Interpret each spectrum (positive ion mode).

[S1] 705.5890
> 70 % | 184.0740 [C5H15NO4P+]
10–30 % | 338.2802 339.2825
≤ 10 % | 185.0759 337.2736 [C21H37O3+]
Annotation: SM 34:0;O2, C39H81N2O6P, [M+H]+; sphingomyelin by its class-specific fragments. tR 9.9 min.

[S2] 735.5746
> 70 % | 379.2822 [C21H40NaO4+]
10–30 % | 376.2738 380.2859
≤ 10 % | 376.7758
Annotation: Composition C42H80NaO8+; not identified further. Confidence 0.95. tR 8.6 min.

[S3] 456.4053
> 70 % | 456.4051 [C27H54NO4+ (precursor)]
30–70 % | 85.0286 [C4H5O2+]
10–30 % | 144.1014 [C7H14NO2+] 397.3314 [C24H45O4+]
≤ 10 % | 86.0317 184.0743 295.2999 [C20H39O+] 398.3380
Annotation: Level 3: CAR 20:0 | C27H53NO4 | [M+H]+. tR 8.7 min.

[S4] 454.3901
> 70 % | 454.3904 [C27H52NO4+ (precursor)]
30–70 % | 85.0285 [C4H5O2+]
≤ 10 % | 144.1010 [C7H14NO2+] 149.1343 283.1898 [C16H27O4+] 293.2841 [C20H37O+] 325.2416 395.3158 [C24H43O4+] 396.3131
Annotation: Lipid: CAR 20:1 (C27H51NO4, [M+H]+). Double-bond position and branching are not determined. tR 8.1 min.

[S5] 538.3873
> 70 % | 184.0734 [C5H15NO4P+]
30–70 % | 457.3508
10–30 % | 104.1076 [C5H14NO+] 367.3224 [C26H41N+•] 538.3869 [C27H57NO7P+ (precursor)]
≤ 10 % | 124.9994 [C2H6O4P+] 185.0748 355.3235 368.3241 458.3512
Annotation: LPC 19:0, C27H56NO7P, [M+H]+; lysophosphatidylcholine by its class-specific fragments. Branching and the place of the chain on the backbone are not determined. tR 8.0 min.

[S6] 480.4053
> 70 % | 480.4051 [C29H54NO4+ (precursor)]
10–30 % | 85.0287 [C4H5O2+]
≤ 10 % | 86.0317 109.0997 111.1139 144.1016 [C7H14NO2+] 184.0733 [C9H12O4+•] 225.0467 283.1868 311.2231
Annotation: Composition C29H54NO4+; not identified further. Confidence 1.00. tR 8.3 min.

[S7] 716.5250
> 70 % | 184.0737 [C5H15NO4P+] 575.5045 [C37H67O4+]
30–70 % | 576.5081
≤ 10 % | 185.0759 239.2392 306.2794 [C20H36NO+] 577.5087 714.5476
Annotation: Composition C39H75NO8P+; not identified further. Confidence 1.00. tR 9.6 min.

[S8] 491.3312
> 70 % | 298.2566 [C18H36NS+]
10–30 % | 120.0807 [C8H10N+] 166.0863 [C9H12NO2+] 206.0621 240.2679 [C16H34N+] 299.2597 388.3219 [C25H42NO2+] 491.3309 [C28H47N2O3S+ (precursor)]
≤ 10 % | 116.0533 [C5H10NS+] 174.0917 [C11H12NO+]
Annotation: Likely formula C28H46N2O3S ([M+H]+, ion C28H47N2O3S+). Class: Carboxylic acids and derivatives. Confidence 0.99. tR 9.5 min.
Structure candidates for C28H46N2O3S [M+H]+, most likely first: 0.19 CCCCCCCCCCCCCCCC1NC(C(=O)NC(Cc2ccccc2)C(=O)O)CS1 (in silico); 0.81 not listed

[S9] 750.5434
> 70 % | 184.0737 [C5H15NO4P+] 361.2745 [C23H37O3+]
30–70 % | 387.2892 [C25H39O3+]
10–30 % | 203.1798 [C15H23+] 362.2774 364.2620 388.2927 390.2768 [C20H41NO4P+] 609.5240 [C41H69O3+]
≤ 10 % | 610.5291
Annotation: Composition C43H77NO7P+; not identified further. Confidence 0.99. tR 9.6 min.

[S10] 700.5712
> 70 % | 264.2694 [C18H34N+]
30–70 % | 337.2743 [C21H37O3+]
10–30 % | 184.0734 252.2694 [C17H34N+] 265.2725 282.2798 [C18H36NO+] 520.5085 [C34H66NO2+] 682.5625 [C40H76NO7+]
≤ 10 % | 502.4994 [C34H64NO+] 521.5139
Annotation: HexCer 18:1;O2/16:0, C40H77NO8, [M+H]+; hexosylceramide by its class-specific fragments. Double-bond positions are not determined. tR 10.5 min.

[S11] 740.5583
> 70 % | 184.0737 [C5H15NO4P+]
10–30 % | 361.2734 [C23H37O3+] 597.4888 [C39H65O4+] 601.5179 [C39H69O4+]
≤ 10 % | 185.0761 311.2579 [C19H35O3+] 378.2757 [C19H41NO4P+] 598.4911 740.5589 [C42H79NO7P+ (precursor)]
Annotation: [M+H]+ of PC O-34:4, C42H78NO7P (rule-based lipid annotation). tR 10.3 min.

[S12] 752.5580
> 70 % | 184.0734 [C5H15NO4P+]
30–70 % | 611.5417 [C41H71O3+]
10–30 % | 359.2594 [C23H35O3+] 361.2740 [C23H37O3+] 387.2926 [C28H37N+•] 612.5428
≤ 10 % | 164.0092 388.2924 609.5236 749.5236
Annotation: Composition C43H79NO7P+; not identified further. Confidence 0.92. tR 10.1 min.

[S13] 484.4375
> 70 % | 484.4368 [C29H58NO4+ (precursor)]
30–70 % | 85.0286 [C4H5O2+]
10–30 % | 425.3629 [C26H49O4+]
≤ 10 % | 85.0076 144.1022 [C7H14NO2+] 184.0709 323.3314 [C22H43O+] 426.3672 482.5296
Annotation: Level 3: CAR 22:0 | C29H57NO4 | [M+H]+. tR 9.5 min.

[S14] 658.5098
> 70 % | 133.0860 [C6H13O3+]
30–70 % | 89.0598 [C4H9O2+] 177.1115 [C8H17O4+] 459.2792 [C20H43O11+]
10–30 % | 184.0732 [C9H12O4+•] 460.2858 658.5073 [C33H72NO11+ (precursor)]
≤ 10 % | 221.1392 [C10H21O5+] 265.1594 [C19H21O+] 371.2253
Annotation: Likely formula C33H68O11 ([M+NH4]+, ion C33H72NO11+). Class: Organooxygen compounds. Confidence 0.91. tR 8.1 min.
Structure candidates for C33H68O11 [M+NH4]+, most likely first: 0.13 CCCCCCCCCCCC(C)OCCOCCOCCOCCOCCOCCOCCOCCOCCOCCO; 0.11 C13-Alcohol-10-ethoxylate, CCCCCCCCCCCCCOCCOCCOCCOCCOCCOCCOCCOCCOCCOCCO; 0.76 not listed

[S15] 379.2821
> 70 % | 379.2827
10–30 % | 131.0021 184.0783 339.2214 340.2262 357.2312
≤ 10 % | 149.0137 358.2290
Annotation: Not annotated. tR 8.6 min.

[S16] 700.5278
> 70 % | 337.2746 [C21H37O3+]
10–30 % | 184.0733 [C5H15NO4P+] 338.2775 364.2617 [C18H39NO4P+]
≤ 10 % | 263.2370 [C18H31O+] 266.2840 [C18H36N+] 279.2681 [C19H35O+] 559.5098 [C37H67O3+] 560.5146
Annotation: Composition C39H75NO7P+; not identified further. Class: Glycerophospholipids. Confidence 1.00. tR 9.9 min.

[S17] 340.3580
> 70 % | 340.3578 [C22H46NO+ (precursor)]
10–30 % | 88.0756 [C4H10NO+]
≤ 10 % | 85.1010 [C6H13+] 184.0713 338.3413
Annotation: Likely formula C22H45NO ([M+H]+, ion C22H46NO+). Confidence 0.97. tR 10.0 min.
Structure candidates for C22H45NO [M+H]+, most likely first: 0.11 N-octadecylbutanamide, CCCCCCCCCCCCCCCCCCNC(=O)CCC; 0.06 4-octadecylmorpholine, CCCCCCCCCCCCCCCCCCN1CCOCC1; 0.03 2-methyl-N-octadecylpropanamide, CCCCCCCCCCCCCCCCCCNC(=O)C(C)C; 0.80 not listed

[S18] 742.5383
> 70 % | 184.0734 [C5H15NO4P+]
30–70 % | 601.5188 [C39H69O4+]
10–30 % | 602.5231
≤ 10 % | 185.0767 361.2744 [C23H37O3+] 603.5278
Annotation: Composition C41H77NO8P+; not identified further. Confidence 0.99. tR 10.0 min.

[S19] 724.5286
> 70 % | 361.2740 [C23H37O3+]
10–30 % | 203.1786 [C15H23+] 279.2692 [C19H35O+] 362.2778 364.2609 [C18H39NO4P+] 583.5100 [C39H67O3+]
≤ 10 % | 121.1004 [C9H13+] 184.0734 [C5H15NO4P+] 266.2855 269.2272 [C20H29+]
Annotation: Composition C41H75NO7P+; not identified further. Confidence 1.00. tR 9.4 min.

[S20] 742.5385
> 70 % | 601.5197 [C39H69O4+]
30–70 % | 602.5231
10–30 % | 184.0732 [C5H15NO4P+] 603.5265
≤ 10 % | 263.2364 [C18H31O+] 265.2528 [C18H33O+] 306.2789 [C20H36NO+]
Annotation: Composition C41H77NO8P+; not identified further. Class: Glycerophospholipids. Confidence 1.00. tR 9.5 min.

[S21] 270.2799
> 70 % | 270.2794 [C17H36NO+ (precursor)]
10–30 % | 228.2328 [C14H30NO+]
≤ 10 % | 102.0932 137.0464
Annotation: Composition C17H36NO+; not identified further. Confidence 0.96. tR 8.6 min.
Structure candidates for C17H35NO [M+H]+, most likely first: 0.23 N-(propan-2-yl)tetradecanamide, CCCCCCCCCCCCCC(=O)NC(C)C; 0.16 Capsi-amide, CC(=O)NCCCCCCCCCCCCC(C)C; 0.07 12-methyl-N-propan-2-yltridecanamide, CC(C)CCCCCCCCCCC(=O)NC(C)C; 0.54 not listed

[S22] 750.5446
> 70 % | 184.0735 [C5H15NO4P+] 611.5397 [C41H71O3+]
30–70 % | 359.2581 [C23H35O3+] 361.2749 [C23H37O3+] 387.2899 [C25H39O3+]
10–30 % | 360.2614 388.2897 392.2917 [C20H43NO4P+] 609.5250 [C41H69O3+] 612.5420
Annotation: Composition C43H77NO7P+; not identified further. Confidence 1.00. tR 10.0 min.

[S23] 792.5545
> 70 % | 184.0735 [C5H15NO4P+] 651.5350 [C43H71O4+]
30–70 % | 652.5381
≤ 10 % | 185.0787 385.2732 [C25H37O3+] 653.5439 735.4622
Annotation: Composition C45H79NO8P+; not identified further. Confidence 0.97. tR 10.0 min.

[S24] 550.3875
> 70 % | 184.0735 [C5H15NO4P+]
10–30 % | 104.1070 [C5H14NO+] 550.3864 [C28H57NO7P+ (precursor)]
≤ 10 % | 125.0007 [C2H6O4P+] 185.0755 532.3761 [C28H55NO6P+]
Annotation: Fragments are those of a lysophosphatidylcholine. Mass fits LPC 20:1, C28H56NO7P, as [M+H]+. Double-bond position and branching are not determined. tR 7.8 min.

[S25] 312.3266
> 70 % | 312.3268 [C20H42NO+ (precursor)]
10–30 % | 88.0755 [C4H10NO+]
≤ 10 % | 149.0580 310.3101
Annotation: Composition C20H42NO+; not identified further. Confidence 0.98. tR 9.4 min.

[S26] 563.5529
> 70 % | 282.2802 [C18H36NO+]
10–30 % | 97.1008 [C7H13+] 247.2423 [C18H31+] 265.2538 283.2818
≤ 10 % | 114.0920 [C6H12NO+] 128.1066 [C7H14NO+] 135.1135 [C5H15N2O2+] 184.0754 266.2552
Annotation: Composition C36H71N2O2+; not identified further. Class: Fatty Acyls. Confidence 1.00. tR 8.5 min.

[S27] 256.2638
> 70 % | 256.2635 [C16H34NO+ (precursor)]
10–30 % | 84.0816 [C5H10N+] 238.2531 [C16H32N+]
≤ 10 % | 69.0705 [C5H9+] 70.0656 [C4H8N+] 83.0861 [C6H11+] 97.1021 [C7H13+] 98.0960 [C6H12N+] 140.1424 [C9H18N+] 239.2590
Annotation: Likely formula C16H33NO ([M+H]+, ion C16H34NO+). Confidence 0.98. tR 9.3 min.

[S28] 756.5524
> 70 % | 184.0733 [C5H15NO4P+]
10–30 % | 337.2739 [C21H37O3+] 756.5511 [C42H79NO8P+ (precursor)]
≤ 10 % | 185.0767
Annotation: Fragments are those of a phosphatidylcholine. Mass fits PC 34:3, C42H78NO8P, as [M+H]+. Sum composition; the individual chains are not resolved. tR 10.3 min.

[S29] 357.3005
> 70 % | 121.1006 [C9H13+] 135.1161 [C10H15+] 247.2416 [C18H31+] 265.2528 [C18H33O+]
30–70 % | 83.0857 [C6H11+] 95.0855 [C7H11+] 97.1012 [C7H13+] 109.1005 [C8H13+] 149.1324 [C11H17+] 339.2911
Annotation: MG 18:1, C21H40O4, [M+H]+ (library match). tR 8.6 min.

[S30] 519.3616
> 70 % | 326.2878 [C20H40NS+]
30–70 % | 519.3618 [C30H51N2O3S+ (precursor)]
10–30 % | 120.0805 [C8H10N+] 206.0638 [C11H12NOS+] 268.2996 [C18H38N+] 327.2900 416.3527 [C27H46NO2+]
≤ 10 % | 166.0863 [C9H12NO2+] 184.0732 309.2620 [C20H37S+]
Annotation: Likely formula C30H50N2O3S ([M+H]+, ion C30H51N2O3S+). Confidence 0.99. tR 9.9 min.
Structure candidates for C30H50N2O3S [M+H]+, most likely first: 0.13 CCCCCCCCC=CCCCCCCCCNC(CS)C(=O)NC(Cc1ccccc1)C(=O)O (in silico); 0.07 CCCCCCCCCCCCCCCCCC1NC(C(=O)NC(Cc2ccccc2)C(=O)O)CS1 (in silico); 0.80 not listed

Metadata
Source given for the study: food metagenome
Mass spectrometer: maXis
Run details: material: duck (breast) raw; treatment: raw; extract: ethanol; method: C18 RP-UHPLC, positive polarity, Bruker maXis Impact
Study: GFOP - Food - Plate5 meat
Repository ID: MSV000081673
